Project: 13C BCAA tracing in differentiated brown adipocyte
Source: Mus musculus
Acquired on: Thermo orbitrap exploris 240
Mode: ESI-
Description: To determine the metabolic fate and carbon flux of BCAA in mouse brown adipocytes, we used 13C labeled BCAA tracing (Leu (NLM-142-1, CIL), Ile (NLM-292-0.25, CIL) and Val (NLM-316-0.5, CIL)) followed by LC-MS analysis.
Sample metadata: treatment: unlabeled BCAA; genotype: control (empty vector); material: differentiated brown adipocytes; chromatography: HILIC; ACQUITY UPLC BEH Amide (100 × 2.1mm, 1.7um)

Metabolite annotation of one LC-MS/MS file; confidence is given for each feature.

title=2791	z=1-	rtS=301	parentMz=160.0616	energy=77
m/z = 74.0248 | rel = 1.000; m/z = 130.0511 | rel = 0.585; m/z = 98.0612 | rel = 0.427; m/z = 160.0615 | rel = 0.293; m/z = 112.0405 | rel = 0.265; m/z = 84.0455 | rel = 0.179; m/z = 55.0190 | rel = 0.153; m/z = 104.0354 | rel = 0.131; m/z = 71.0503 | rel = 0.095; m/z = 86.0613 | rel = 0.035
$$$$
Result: Ion C6H10NO4-, likely [M-H]- of C6H11NO4; structure open. Likely class: Carboxylic acids and derivatives.
Annotated peaks: 160.0615 = precursor | 130.0511 = C5H8NO3- (loss of CH2O) | 112.0405 = C5H6NO2- (loss of CH4O2) | 104.0354 = C3H6NO3- (loss of C3H4O) | 98.0612 = C5H8NO- (loss of CH2O3) | 84.0455 = C4H6NO- (loss of C2H4O3) | 74.0248 = C2H4NO2- (loss of C4H6O2) | 71.0503 = C4H7O- (loss of C2H3NO3) | 55.0190 = C3H3O-
Possible structures for C6H11NO4 [M-H]- (probability): 3-hydroxy-2-(propanoylamino)propanoic acid, CCC(=O)NC(CO)C(=O)O (in silico): 0.20 | other: 0.80

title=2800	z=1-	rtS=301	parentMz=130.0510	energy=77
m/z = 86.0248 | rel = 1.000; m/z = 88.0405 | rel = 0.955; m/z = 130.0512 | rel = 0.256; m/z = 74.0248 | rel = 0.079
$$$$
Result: Composition C5H8NO3-; not identified further. May be an in-source fragment.
Annotated peaks: 130.0512 = precursor | 88.0405 = C3H6NO2- (loss of C2H2O) | 86.0248 = C3H4NO2- (loss of C2H4O) | 74.0248 = C2H4NO2- (loss of C3H4O)

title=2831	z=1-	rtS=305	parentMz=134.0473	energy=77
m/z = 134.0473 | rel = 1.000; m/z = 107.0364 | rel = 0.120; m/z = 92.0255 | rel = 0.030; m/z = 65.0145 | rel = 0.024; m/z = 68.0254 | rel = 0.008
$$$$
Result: C5H5N5, seen as [M-H]-; assigned to Adenine, Nc1nc[nH]c2ncnc1-2.
Annotated peaks: 134.0473 = precursor | 107.0364 = C4H3N4- (loss of HCN) | 92.0255 = C4H2N3- (loss of CH2N2) | 65.0145 = C3HN2- (loss of C2H3N3)
Possible structures for C5H5N5 [M-H]- (probability): Adenine, Nc1nc[nH]c2ncnc1-2: 0.95 | other: 0.05

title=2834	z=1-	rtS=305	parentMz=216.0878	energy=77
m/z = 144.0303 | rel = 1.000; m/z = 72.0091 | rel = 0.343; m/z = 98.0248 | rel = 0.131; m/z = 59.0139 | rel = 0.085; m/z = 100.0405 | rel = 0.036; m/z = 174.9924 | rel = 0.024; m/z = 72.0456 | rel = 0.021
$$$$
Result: Ion C9H14NO5-, likely [M-H]- of C9H15NO5; structure open.
Annotated peaks: 144.0303 = C5H6NO4- (loss of C4H8O) | 98.0248 = C4H4NO2- | 72.0091 = C2H2NO2- | 59.0139 = C2H3O2-

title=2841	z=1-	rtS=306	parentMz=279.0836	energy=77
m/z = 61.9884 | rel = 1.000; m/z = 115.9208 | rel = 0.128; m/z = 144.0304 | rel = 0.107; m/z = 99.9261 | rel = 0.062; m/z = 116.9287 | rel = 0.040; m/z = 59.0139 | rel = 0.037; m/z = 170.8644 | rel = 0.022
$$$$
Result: Tentative composition C9H15N2O8-.
Annotated peaks: 144.0304 = C5H6NO4-

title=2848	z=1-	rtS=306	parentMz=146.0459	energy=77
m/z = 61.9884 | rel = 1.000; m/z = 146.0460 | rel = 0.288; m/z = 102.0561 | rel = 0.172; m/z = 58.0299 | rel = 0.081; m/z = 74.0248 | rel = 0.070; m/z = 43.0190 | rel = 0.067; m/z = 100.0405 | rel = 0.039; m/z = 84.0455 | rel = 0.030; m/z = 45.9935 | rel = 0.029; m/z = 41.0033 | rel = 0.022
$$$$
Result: Composition C5H8NO4-; not identified further. May be an in-source fragment.
Annotated peaks: 146.0460 = precursor | 102.0561 = C4H8NO2- (loss of CO2) | 74.0248 = C2H4NO2- (loss of C3H4O2) | 58.0299 = C2H4NO- (loss of C3H4O3) | 43.0190 = C2H3O-

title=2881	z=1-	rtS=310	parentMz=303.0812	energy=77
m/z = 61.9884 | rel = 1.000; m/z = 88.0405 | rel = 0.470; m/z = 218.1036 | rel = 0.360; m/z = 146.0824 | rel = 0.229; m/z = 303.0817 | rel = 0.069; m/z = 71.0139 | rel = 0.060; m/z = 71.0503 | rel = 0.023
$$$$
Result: Composition C9H16N2NaO8-; not identified further. Another ion of the same compound would help confirm this.
Annotated peaks: 303.0817 = precursor | 146.0824 = C6H12NO3- | 88.0405 = C3H6NO2- | 71.0139 = C3H3O2-

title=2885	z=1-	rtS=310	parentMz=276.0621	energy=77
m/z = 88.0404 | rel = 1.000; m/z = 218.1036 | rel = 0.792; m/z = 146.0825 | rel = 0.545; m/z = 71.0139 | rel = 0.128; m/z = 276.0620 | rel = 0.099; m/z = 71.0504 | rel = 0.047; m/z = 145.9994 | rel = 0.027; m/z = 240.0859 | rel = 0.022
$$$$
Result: Composition C9H16ClNNaO5-; not identified further. Another ion of the same compound would help confirm this.
Annotated peaks: 276.0620 = precursor | 218.1036 = C9H16NO5- (loss of ClNa) | 146.0825 = C6H12NO3- | 88.0404 = C3H6NO2- | 71.0504 = C4H7O- | 71.0139 = C3H3O2-

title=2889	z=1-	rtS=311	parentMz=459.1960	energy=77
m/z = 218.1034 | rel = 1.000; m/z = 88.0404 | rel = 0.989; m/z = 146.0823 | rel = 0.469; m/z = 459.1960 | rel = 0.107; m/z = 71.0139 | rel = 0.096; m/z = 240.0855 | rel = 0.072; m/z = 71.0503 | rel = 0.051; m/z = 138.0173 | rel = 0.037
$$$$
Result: Composition C18H32N2NaO10-; not identified further. Another ion of the same compound would help confirm this.
Annotated peaks: 459.1960 = precursor | 240.0855 = C9H15NNaO5- | 218.1034 = C9H16NO5- | 146.0823 = C6H12NO3- | 88.0404 = C3H6NO2- | 71.0503 = C4H7O- | 71.0139 = C3H3O2-

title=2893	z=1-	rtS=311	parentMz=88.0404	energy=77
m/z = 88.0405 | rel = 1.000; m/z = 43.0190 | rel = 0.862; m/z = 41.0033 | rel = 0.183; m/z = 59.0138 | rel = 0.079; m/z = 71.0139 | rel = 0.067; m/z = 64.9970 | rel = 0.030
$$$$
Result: Composition C3H6NO2-; not identified further. May be an in-source fragment.
Annotated peaks: 88.0405 = precursor | 71.0139 = C3H3O2- (loss of NH3) | 59.0138 = C2H3O2- (loss of CH3N) | 43.0190 = C2H3O- (loss of CH3NO) | 41.0033 = C2HO- (loss of CH5NO)

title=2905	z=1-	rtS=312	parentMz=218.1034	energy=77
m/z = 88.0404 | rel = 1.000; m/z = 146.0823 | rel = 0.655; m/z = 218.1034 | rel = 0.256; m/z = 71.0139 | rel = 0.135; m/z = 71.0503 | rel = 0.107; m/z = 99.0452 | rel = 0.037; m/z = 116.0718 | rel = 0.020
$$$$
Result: [M-H]-, C9H17NO5, C(C)(C)(CO)C(O)C(=O)NCCC(=O)O, pantothenic acid [level 2]. Belongs to Organic oxygen compounds > Organooxygen compounds. May be an in-source fragment of 2881.
Annotated peaks: 218.1034 = precursor | 146.0823 = C6H12NO3- from *NC(=O)C(O)C(C)(C)CO | 116.0718 = C5H10NO2- | 99.0452 = C5H7O2- | 88.0404 = C3H6NO2- | 71.0503 = C4H7O- from *C(C)(C)CO | 71.0139 = C3H3O2-

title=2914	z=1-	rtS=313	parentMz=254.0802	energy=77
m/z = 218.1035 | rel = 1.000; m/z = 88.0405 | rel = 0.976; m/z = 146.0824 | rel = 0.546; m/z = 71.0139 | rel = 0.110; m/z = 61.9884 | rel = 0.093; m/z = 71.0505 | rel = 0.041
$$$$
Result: C9H17NO5, seen as [M+Cl]-; assigned to pantothenic acid, CC(C)(CO)C(O)C(=O)NCCC(=O)O. Likely class: Organooxygen compounds.
Annotated peaks: 218.1035 = C9H16NO5- (loss of HCl) | 146.0824 = C6H12NO3- from *NC(=O)C(O)C(C)(C)CO | 88.0405 = C3H6NO2- | 71.0505 = C4H7O- from *C(C)(C)CO | 71.0139 = C3H3O2-
Possible structures for C9H17NO5 [M+Cl]- (probability): pantothenic acid, CC(C)(CO)C(O)C(=O)NCCC(=O)O: 0.97 | other: 0.03

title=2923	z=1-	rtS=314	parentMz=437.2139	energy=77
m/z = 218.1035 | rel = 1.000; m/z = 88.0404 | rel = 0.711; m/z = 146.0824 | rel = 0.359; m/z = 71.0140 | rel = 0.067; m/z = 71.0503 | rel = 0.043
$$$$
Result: Composition C18H33N2O10-; not identified further. Likely class: Organooxygen compounds.
Annotated peaks: 218.1035 = C9H16NO5- | 146.0824 = C6H12NO3- | 88.0404 = C3H6NO2- | 71.0503 = C4H7O- | 71.0140 = C3H3O2-

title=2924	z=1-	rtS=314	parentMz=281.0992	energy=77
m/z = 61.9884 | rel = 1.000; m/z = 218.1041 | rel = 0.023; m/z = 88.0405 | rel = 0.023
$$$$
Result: Composition C9H17N2O8-; not identified further.

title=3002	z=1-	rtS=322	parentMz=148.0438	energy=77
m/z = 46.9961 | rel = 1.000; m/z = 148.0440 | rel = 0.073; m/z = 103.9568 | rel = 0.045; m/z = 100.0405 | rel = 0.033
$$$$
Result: Composition C5H10NO2S-; not identified further. Likely class: Carboxylic acids and derivatives.
Annotated peaks: 148.0440 = precursor | 46.9961 = CH3S-

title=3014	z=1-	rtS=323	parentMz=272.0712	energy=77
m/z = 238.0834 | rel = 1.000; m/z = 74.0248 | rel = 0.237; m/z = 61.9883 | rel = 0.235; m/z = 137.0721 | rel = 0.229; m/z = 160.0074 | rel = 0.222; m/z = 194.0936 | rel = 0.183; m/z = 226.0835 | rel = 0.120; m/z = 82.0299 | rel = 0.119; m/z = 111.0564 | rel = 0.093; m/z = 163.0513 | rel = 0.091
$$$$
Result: Composition C10H14N3O4S-; not identified further. Likely class: Carboxylic acids and derivatives.
Annotated peaks: 238.0834 = C10H12N3O4- (loss of H2S) | 226.0835 = C9H12N3O4- (loss of CH2S) | 194.0936 = C9H12N3O2- (loss of CH2O2S) | 163.0513 = C8H7N2O2- | 160.0074 = C5H6NO3S- | 137.0721 = C7H9N2O- | 111.0564 = C5H7N2O- | 82.0299 = C4H4NO- | 74.0248 = C2H4NO2-

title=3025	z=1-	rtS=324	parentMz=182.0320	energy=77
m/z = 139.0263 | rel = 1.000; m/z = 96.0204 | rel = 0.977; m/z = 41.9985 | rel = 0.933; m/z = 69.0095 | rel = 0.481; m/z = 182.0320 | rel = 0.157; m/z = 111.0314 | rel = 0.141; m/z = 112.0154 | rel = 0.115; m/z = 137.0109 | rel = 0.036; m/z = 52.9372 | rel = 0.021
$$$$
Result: Composition C5H4N5O3-; not identified further.
Annotated peaks: 182.0320 = precursor | 139.0263 = C4H3N4O2- (loss of HNCO) | 112.0154 = C3H2N3O2- (loss of C2H2N2O) | 96.0204 = C3H2N3O- (loss of C2H2N2O2) | 69.0095 = C2HN2O- | 41.9985 = CNO-

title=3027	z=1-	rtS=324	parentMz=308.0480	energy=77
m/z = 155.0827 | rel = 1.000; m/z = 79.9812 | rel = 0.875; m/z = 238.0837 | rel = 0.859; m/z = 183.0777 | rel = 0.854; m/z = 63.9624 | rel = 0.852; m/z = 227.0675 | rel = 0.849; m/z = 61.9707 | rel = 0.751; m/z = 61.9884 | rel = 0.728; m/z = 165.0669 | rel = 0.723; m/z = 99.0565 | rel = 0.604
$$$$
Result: Composition C10H15ClN3O4S-; not identified further. Likely class: Carboxylic acids and derivatives. Another ion of the same compound would help confirm this.
Annotated peaks: 238.0837 = C10H12N3O4- (loss of H3ClS) | 183.0777 = C8H11N2O3- | 165.0669 = C8H9N2O2- | 155.0827 = C7H11N2O2- | 99.0565 = C4H7N2O-

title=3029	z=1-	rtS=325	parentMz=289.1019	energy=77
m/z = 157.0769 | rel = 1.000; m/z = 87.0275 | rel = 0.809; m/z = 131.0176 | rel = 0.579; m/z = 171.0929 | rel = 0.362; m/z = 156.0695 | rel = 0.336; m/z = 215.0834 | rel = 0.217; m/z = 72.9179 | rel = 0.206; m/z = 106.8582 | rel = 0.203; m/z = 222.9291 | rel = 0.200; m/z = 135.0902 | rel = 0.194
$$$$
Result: Composition C15H17N2O2S-; not identified further. Another ion of the same compound would help confirm this.
Annotated peaks: 215.0834 = C12H11N2O2- (loss of C3H6S) | 171.0929 = C11H11N2- | 157.0769 = C10H9N2- | 156.0695 = C10H8N2-• | 131.0176 = C5H7O2S- | 87.0275 = C4H7S-

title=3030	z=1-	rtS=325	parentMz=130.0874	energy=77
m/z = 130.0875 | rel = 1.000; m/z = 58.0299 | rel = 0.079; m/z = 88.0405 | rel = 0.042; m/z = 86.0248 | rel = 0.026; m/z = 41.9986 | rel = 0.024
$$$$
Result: Composition C6H12NO2-; not identified further. Likely class: Carboxylic acids and derivatives. May be an in-source fragment.
Annotated peaks: 130.0875 = precursor | 88.0405 = C3H6NO2- (loss of C3H6) | 86.0248 = C3H4NO2- (loss of C3H8) | 58.0299 = C2H4NO- (loss of C4H8O) | 41.9986 = CNO- (loss of C5H12O)

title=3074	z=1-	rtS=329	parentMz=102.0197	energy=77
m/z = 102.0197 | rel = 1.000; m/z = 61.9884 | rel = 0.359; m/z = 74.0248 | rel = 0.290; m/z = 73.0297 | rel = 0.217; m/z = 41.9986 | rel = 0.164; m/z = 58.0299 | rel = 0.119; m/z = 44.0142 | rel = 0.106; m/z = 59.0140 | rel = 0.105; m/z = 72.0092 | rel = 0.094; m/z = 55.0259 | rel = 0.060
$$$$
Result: Composition C3H4NO3-; not identified further. Likely class: Carboxylic acids and derivatives.
Annotated peaks: 102.0197 = precursor | 74.0248 = C2H4NO2- (loss of CO) | 72.0092 = C2H2NO2- (loss of CH2O) | 59.0140 = C2H3O2- (loss of HNCO) | 58.0299 = C2H4NO- (loss of CO2) | 44.0142 = CH2NO- (loss of C2H2O2) | 41.9986 = CNO- (loss of C2H4O2)

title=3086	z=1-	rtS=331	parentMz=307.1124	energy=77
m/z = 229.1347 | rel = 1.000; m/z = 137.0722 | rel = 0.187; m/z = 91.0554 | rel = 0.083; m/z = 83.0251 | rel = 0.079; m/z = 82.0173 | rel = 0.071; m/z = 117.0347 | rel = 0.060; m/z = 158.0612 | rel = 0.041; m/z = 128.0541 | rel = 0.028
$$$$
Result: Composition C15H19N2O3S-; not identified further. Likely class: Carboxylic acids and derivatives.
Annotated peaks: 229.1347 = C14H17N2O- (loss of CH2O2S) | 158.0612 = C10H8NO- | 137.0722 = C7H9N2O- | 117.0347 = C8H5O- | 91.0554 = C7H7- | 83.0251 = C3H3N2O-

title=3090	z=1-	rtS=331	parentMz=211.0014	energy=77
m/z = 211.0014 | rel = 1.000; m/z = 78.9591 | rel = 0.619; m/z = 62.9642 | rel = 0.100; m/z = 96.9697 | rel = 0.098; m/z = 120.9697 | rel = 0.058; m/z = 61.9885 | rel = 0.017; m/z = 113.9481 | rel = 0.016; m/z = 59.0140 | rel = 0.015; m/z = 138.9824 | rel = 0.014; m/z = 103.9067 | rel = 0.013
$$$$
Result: Ion C5H8O7P-, likely [M-H]- of C5H9O7P; structure open.
Annotated peaks: 211.0014 = precursor | 120.9697 = C2H2O4P- (loss of C3H6O3) | 96.9697 = H2O4P- | 78.9591 = O3P-
Possible structures for C5H9O7P [M-H]- (probability): O=P1(O)OC2OCC(O)C(O)C2O1: 0.23 | O=P1(O)OC2OC(CO)C(O)C2O1: 0.16 | other: 0.61

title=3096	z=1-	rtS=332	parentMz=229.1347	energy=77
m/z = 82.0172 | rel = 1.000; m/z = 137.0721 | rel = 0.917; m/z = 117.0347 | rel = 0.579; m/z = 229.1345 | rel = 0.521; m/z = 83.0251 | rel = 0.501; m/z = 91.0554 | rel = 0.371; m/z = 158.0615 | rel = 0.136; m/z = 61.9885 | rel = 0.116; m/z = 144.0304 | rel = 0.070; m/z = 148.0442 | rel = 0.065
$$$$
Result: Composition C14H17N2O-; not identified further.
Annotated peaks: 229.1345 = precursor | 158.0615 = C10H8NO- (loss of C4H9N) | 137.0721 = C7H9N2O- (loss of C7H8) | 117.0347 = C8H5O- | 91.0554 = C7H7- | 83.0251 = C3H3N2O- | 82.0172 = C3H2N2O-•

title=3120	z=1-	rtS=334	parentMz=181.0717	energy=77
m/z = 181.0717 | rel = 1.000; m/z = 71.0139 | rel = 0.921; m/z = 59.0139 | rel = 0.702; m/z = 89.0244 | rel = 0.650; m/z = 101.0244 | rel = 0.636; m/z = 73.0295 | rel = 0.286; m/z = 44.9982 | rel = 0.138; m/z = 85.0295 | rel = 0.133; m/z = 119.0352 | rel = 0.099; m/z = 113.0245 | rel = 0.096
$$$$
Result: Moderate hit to Mannitol, C(O)(C(O)CO)C(O)C(O)CO; C6H14O6 as [M-H]-. The formula is firmer than the structure. Belongs to Organic oxygen compounds / Organooxygen compounds.
Annotated peaks: 181.0717 = precursor | 119.0352 = C4H7O4- (loss of C2H6O2) | 113.0245 = C5H5O3- (loss of CH8O3) | 101.0244 = C4H5O3- (loss of C2H8O3) | 89.0244 = C3H5O3- (loss of C3H8O3) | 85.0295 = C4H5O2- (loss of C2H8O4) | 73.0295 = C3H5O2- | 71.0139 = C3H3O2- | 59.0139 = C2H3O2-

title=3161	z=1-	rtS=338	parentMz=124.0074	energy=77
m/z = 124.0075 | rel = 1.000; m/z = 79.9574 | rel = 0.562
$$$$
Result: C2H7NO3S, seen as [M-H]-; assigned to Taurine, NCCS(=O)(=O)O. Likely class: Organic sulfonic acids and derivatives.
Possible structures for C2H7NO3S [M-H]- (probability): Taurine, NCCS(=O)(=O)O: 0.94 | other: 0.06

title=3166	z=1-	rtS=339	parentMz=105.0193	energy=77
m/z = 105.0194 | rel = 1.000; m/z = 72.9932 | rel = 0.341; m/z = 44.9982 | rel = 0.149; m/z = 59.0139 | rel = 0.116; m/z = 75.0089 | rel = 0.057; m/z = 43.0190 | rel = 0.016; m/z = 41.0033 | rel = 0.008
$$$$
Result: Composition C3H5O4-; not identified further. Likely class: Organooxygen compounds.
Annotated peaks: 105.0194 = precursor | 75.0089 = C2H3O3- (loss of CH2O) | 72.9932 = C2HO3- (loss of CH4O) | 59.0139 = C2H3O2- (loss of CH2O2) | 44.9982 = CHO2- (loss of C2H4O2) | 43.0190 = C2H3O- (loss of CH2O3)

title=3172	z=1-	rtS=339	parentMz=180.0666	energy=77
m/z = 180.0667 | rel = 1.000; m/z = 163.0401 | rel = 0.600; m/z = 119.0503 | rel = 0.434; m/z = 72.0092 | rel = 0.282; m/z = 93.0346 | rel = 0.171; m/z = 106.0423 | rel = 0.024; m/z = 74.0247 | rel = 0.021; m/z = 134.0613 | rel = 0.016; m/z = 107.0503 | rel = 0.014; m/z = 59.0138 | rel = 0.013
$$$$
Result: [M-H]- of Tyrosine (C9H11NO3); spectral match. NC(Cc1ccc(O)cc1)C(=O)O Regioisomers cannot be ruled out by MS2. (Organic acids and derivatives / Carboxylic acids and derivatives).
Annotated peaks: 180.0667 = precursor | 163.0401 = C9H7O3- (loss of NH3) | 134.0613 = C8H8NO- (loss of CH2O2) | 119.0503 = C8H7O- (loss of CH3NO2) | 107.0503 = C7H7O- from *Cc1ccc(O)cc1 | 93.0346 = C6H5O- from *c1ccc(O)cc1 | 74.0247 = C2H4NO2- glycinate | 72.0092 = C2H2NO2-

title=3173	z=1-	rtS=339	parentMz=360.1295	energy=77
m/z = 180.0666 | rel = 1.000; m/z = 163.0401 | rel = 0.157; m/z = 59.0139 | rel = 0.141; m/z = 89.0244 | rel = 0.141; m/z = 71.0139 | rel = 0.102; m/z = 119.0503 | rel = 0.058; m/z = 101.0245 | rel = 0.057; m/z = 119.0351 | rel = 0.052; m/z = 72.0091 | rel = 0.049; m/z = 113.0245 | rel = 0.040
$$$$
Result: Formula C15H23NO9 ([M-H]-), rings plus double bonds: 5. No structure assigned.
Annotated peaks: 180.0666 = C9H10NO3- | 163.0401 = C9H7O3- | 119.0503 = C8H7O- | 119.0351 = C4H7O4- | 113.0245 = C5H5O3- | 101.0245 = C4H5O3- | 89.0244 = C3H5O3- | 72.0091 = C2H2NO2- | 71.0139 = C3H3O2- | 59.0139 = C2H3O2-

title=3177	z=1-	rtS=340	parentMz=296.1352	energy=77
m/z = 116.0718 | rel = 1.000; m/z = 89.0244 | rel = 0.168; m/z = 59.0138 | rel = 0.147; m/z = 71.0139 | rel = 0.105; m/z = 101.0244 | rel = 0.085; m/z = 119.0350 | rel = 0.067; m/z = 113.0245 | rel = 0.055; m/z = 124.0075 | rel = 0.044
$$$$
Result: Tentative composition C11H22NO8-.
Annotated peaks: 119.0350 = C4H7O4- | 116.0718 = C5H10NO2- | 113.0245 = C5H5O3- | 101.0244 = C4H5O3- | 89.0244 = C3H5O3- | 71.0139 = C3H3O2- | 59.0138 = C2H3O2-

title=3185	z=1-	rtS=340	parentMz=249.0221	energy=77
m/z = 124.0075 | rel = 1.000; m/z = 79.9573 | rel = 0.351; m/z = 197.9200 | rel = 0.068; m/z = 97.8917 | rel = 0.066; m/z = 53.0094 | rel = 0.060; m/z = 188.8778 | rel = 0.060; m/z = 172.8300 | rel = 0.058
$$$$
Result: Composition C4H13N2O6S2-; not identified further. Another ion of the same compound would help confirm this.
Annotated peaks: 124.0075 = C2H6NO3S-

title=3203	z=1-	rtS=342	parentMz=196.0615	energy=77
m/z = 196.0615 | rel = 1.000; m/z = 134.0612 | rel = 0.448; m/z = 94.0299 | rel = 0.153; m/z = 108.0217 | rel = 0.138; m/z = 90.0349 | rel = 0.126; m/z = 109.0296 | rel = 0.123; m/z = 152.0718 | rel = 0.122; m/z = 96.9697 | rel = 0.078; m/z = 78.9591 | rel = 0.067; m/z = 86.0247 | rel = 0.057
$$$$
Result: Ion C9H10NO4-, likely [M-H]- of C9H11NO4; structure open.
Annotated peaks: 196.0615 = precursor | 152.0718 = C8H10NO2- (loss of CO2) | 134.0612 = C8H8NO- (loss of CH2O3) | 109.0296 = C6H5O2- (loss of C3H5NO2) | 108.0217 = C6H4O2-• | 94.0299 = C5H4NO- | 90.0349 = C6H4N- | 86.0247 = C3H4NO2-
Possible structures for C9H11NO4 [M-H]- (probability): O=C1C=CC2(O)CC(C(=O)O)NC2C1: 0.14 | 3-aminotricyclo[2.2.1.02,6]heptane-1,3-dicarboxylic acid, NC1(C(=O)O)C2CC3C1C3(C(=O)O)C2: 0.05 | 6-aminotricyclo[3.2.0.01,3]heptane-4,6-dicarboxylic acid, NC1(C(=O)O)CC23CC2C(C(=O)O)C13: 0.03 | other: 0.78

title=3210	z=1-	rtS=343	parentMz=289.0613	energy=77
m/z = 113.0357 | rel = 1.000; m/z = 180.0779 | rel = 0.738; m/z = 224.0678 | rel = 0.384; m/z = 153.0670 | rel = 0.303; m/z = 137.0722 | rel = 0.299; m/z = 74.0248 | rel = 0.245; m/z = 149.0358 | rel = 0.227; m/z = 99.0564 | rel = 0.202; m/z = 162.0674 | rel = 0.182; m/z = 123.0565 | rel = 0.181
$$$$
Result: Composition C9H13N4O5S-; not identified further. Likely class: Carboxylic acids and derivatives.
Annotated peaks: 224.0678 = C9H10N3O4- (loss of H3NOS) | 180.0779 = C8H10N3O2- | 162.0674 = C8H8N3O- | 153.0670 = C7H9N2O2- | 149.0358 = C7H5N2O2- | 137.0722 = C7H9N2O- | 123.0565 = C6H7N2O- | 113.0357 = C4H5N2O2- | 99.0564 = C4H7N2O- | 74.0248 = C2H4NO2-

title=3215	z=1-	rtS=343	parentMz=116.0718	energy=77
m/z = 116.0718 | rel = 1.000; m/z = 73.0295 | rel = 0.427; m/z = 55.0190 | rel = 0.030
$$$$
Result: Ion C5H10NO2-, likely [M-H]- of C5H11NO2; structure open.
Annotated peaks: 116.0718 = precursor | 73.0295 = C3H5O2- (loss of C2H5N) | 55.0190 = C3H3O- (loss of C2H7NO)

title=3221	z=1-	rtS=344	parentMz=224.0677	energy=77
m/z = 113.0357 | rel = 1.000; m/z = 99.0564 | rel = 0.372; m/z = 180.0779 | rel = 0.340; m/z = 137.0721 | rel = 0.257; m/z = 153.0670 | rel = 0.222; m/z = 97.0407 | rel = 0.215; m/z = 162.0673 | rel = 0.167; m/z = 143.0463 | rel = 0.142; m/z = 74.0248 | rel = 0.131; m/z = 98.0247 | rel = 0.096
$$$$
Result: Composition C9H10N3O4-; not identified further. Likely class: Carboxylic acids and derivatives.
Annotated peaks: 180.0779 = C8H10N3O2- (loss of CO2) | 162.0673 = C8H8N3O- (loss of CH2O3) | 153.0670 = C7H9N2O2- (loss of C2HNO2) | 143.0463 = C5H7N2O3- (loss of C4H3NO) | 137.0721 = C7H9N2O- (loss of C2HNO3) | 113.0357 = C4H5N2O2- | 99.0564 = C4H7N2O- | 98.0247 = C4H4NO2- | 97.0407 = C4H5N2O- | 74.0248 = C2H4NO2-

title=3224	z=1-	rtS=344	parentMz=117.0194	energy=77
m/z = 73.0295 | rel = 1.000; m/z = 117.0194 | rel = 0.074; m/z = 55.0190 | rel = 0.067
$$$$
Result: Composition C4H5O4-; not identified further.
Annotated peaks: 117.0194 = precursor | 73.0295 = C3H5O2- (loss of CO2) | 55.0190 = C3H3O- (loss of CH2O3)

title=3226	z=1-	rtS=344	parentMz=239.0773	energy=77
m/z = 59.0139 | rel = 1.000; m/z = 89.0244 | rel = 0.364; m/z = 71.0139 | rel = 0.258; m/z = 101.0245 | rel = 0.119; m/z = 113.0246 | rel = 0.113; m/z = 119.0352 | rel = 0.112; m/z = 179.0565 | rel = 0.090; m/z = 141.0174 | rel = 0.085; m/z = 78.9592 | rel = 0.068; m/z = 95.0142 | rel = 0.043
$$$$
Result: Composition C8H15O8-; not identified further.
Annotated peaks: 179.0565 = C6H11O6- (loss of C2H4O2) | 119.0352 = C4H7O4- | 113.0246 = C5H5O3- | 101.0245 = C4H5O3- | 95.0142 = C5H3O2- | 89.0244 = C3H5O3- | 71.0139 = C3H3O2- | 59.0139 = C2H3O2-

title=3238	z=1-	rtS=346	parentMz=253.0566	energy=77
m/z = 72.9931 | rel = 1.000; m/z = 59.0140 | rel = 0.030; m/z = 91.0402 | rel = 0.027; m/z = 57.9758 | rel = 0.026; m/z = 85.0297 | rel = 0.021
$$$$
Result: Composition C8H13O9-; not identified further.
Annotated peaks: 72.9931 = C2HO3-
Possible structures (probability): [(2S,3S,4R)-2,3,4,5-tetrahydroxypentyl] 2-oxoacetate, O=CC(=O)OCC(O)C(O)C(O)CO as [M+HCOO]-: 0.10 | O=C(O)C(O)OC1C(CO)OC(O)C(O)C1O as [M-H]-: 0.05 | other: 0.85
